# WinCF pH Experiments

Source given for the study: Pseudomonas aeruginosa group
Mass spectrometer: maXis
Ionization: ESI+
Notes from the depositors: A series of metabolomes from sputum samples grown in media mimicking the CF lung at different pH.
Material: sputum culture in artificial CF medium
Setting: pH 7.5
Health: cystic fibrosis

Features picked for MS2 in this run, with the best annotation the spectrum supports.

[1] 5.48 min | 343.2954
strong (>30%): 240.231 [C15H30NO+] 241.235
medium (5-30%): 97.100 [C7H13+] 105.036 109.100 [C8H13+] 159.072 171.074 199.187 242.238 318.887
Call: Composition C19H39N2O3+; not identified further. Likely class: Carboxylic acids and derivatives.

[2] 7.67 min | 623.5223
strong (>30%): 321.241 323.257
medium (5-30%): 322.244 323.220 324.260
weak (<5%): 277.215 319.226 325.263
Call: Composition C36H72NaO6+; not identified further. Likely class: Fatty Acyls.

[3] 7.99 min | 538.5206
strong (>30%): 264.268 [C18H34N+]
medium (5-30%): 252.267 [C17H34N+] 265.273 282.280 [C18H36NO+] 283.281 520.508 [C34H66NO2+ (loss of H2O)]
weak (<5%): 220.755 257.264 266.273 536.582
Call: Head-group and chain ions give ceramide: Cer 18:1;O2/16:0, C34H67NO3, [M+H]+. Double-bond positions are not determined.

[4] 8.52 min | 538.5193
strong (>30%): 264.268 [C18H34N+]
medium (5-30%): 169.082 211.205 [C14H27O+] 252.266 265.272 270.279 [C17H36NO+] 282.278 [C18H36NO+] 286.307 288.287 536.574
Call: ceramide; Cer 18:1;O2/16:0; C34H67NO3; [M+H]+. Double-bond positions are not determined.

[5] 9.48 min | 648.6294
strong (>30%): 252.269 [C17H34N+] 264.268 [C18H34N+]
medium (5-30%): 184.075 253.275 265.272 266.272 282.281 283.284 631.620 646.619
Call: [M+H]+ of Cer 18:1;O2/24:1, C42H81NO3 (rule-based lipid annotation).

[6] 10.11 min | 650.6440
strong (>30%): 264.269 [C18H34N+]
medium (5-30%): 83.087 252.267 [C17H34N+] 253.273 265.269 282.278 [C18H36NO+] 368.394 632.641
weak (<5%): 283.284 614.628
Call: Cer 18:1;O2/24:0, C42H83NO3, [M+H]+; ceramide by its class-specific fragments. Double-bond positions are not determined.

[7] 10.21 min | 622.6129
strong (>30%): 264.269 [C18H34N+] 282.279 [C18H36NO+]
medium (5-30%): 149.131 252.269 [C17H34N+] 265.270 340.365 508.548 604.596 605.617 620.532
Call: Head-group and chain ions give ceramide: Cer 18:1;O2/22:0, C40H79NO3, [M+H]+.

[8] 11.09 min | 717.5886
strong (>30%): 184.073 495.269 551.329 607.394 663.455
medium (5-30%): 264.271 575.499 576.535 [C37H70NO3+] 605.555 608.385
Call: Fragments are those of a sphingomyelin. Mass fits SM 35:1;O2, C40H81N2O6P, as [M+H]+.

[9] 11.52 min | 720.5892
strong (>30%): 184.073
medium (5-30%): 106.012 109.109 185.074 265.271 347.350 546.444 576.531 [C37H70NO3+] 717.487 720.589 [precursor]
Call: [M+H]+ of PC O-32:0, C40H82NO7P (rule-based lipid annotation). Only the total of carbons and double bonds is known.

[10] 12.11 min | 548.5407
strong (>30%): 101.071 264.268 [C18H34N+] 545.455
medium (5-30%): 133.099 184.105 221.192 253.210 282.279 [C18H36NO+] 452.477 534.579
Call: Level 3: Cer 18:1;O2/18:0 | C36H71NO3 | [M+H-H2O]+.

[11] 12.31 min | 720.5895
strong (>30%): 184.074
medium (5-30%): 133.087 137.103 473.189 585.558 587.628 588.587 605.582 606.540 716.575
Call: ether phosphatidylcholine; PC O-32:0; C40H82NO7P; [M+H]+.

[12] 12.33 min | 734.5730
strong (>30%): 184.073
medium (5-30%): 104.105 156.135 164.010 [C4H7NO4P+] 185.079 247.204 [C17H27O+] 482.563 731.531 731.642 732.457
Call: [M+H]+ of PC 32:0, C40H80NO8P (rule-based lipid annotation). Only the total of carbons and double bonds is known.
